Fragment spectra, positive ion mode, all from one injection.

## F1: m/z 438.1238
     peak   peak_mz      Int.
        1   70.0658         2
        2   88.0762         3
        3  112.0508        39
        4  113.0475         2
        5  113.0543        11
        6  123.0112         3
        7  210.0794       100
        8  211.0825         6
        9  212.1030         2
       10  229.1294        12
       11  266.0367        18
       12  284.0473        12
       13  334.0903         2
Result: Not annotated. Elutes at 1.2 min.

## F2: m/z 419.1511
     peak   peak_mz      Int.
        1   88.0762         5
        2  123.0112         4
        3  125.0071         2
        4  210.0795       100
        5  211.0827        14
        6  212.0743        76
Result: Ion formula C14H31N2O8S2+; adduct and structure open. (p = 0.97). Elutes at 1.3 min.
Peak formulas, by exact mass: 88.0762 C4H10NO+ | 210.0795 C7H16NO4S+ | 212.0743 C10H14NO2S+

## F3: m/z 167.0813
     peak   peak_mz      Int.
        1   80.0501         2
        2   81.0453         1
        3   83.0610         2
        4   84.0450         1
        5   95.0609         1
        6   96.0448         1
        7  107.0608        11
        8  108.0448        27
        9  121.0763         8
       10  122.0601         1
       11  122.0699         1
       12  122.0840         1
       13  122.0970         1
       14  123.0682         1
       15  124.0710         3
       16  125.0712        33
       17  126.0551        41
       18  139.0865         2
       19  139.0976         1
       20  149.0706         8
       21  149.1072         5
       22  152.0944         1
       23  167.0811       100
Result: Ion formula C8H11N2O2+; adduct and structure open. (p = 1.00). Elutes at 1.3 min.
Peak formulas, by exact mass: 80.0501 C5H6N+ loss of C3H5NO2 | 83.0610 C4H7N2+ loss of C4H4O2 | 107.0608 C6H7N2+ loss of C2H4O2 | 108.0448 C6H6NO+ loss of C2H5NO | 121.0763 C7H9N2+ loss of CH2O2 | 125.0712 C6H9N2O+ loss of C2H2O | 126.0551 C6H8NO2+ loss of C2H3N | 139.0865 C7H11N2O+ loss of CO | 149.0706 C8H9N2O+ loss of H2O | 167.0811 precursor

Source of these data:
Sample origin: Streptomyces scabiei
Instrument: Q Exactive
Sample metadata: genotype: wild type; extract: ethyl acetate; strain: 87.22; medium: modified YMS agar
Project: Streptomyces scabiei 87.22 MYMm/YMSm/OBA positive and negative ionization mode
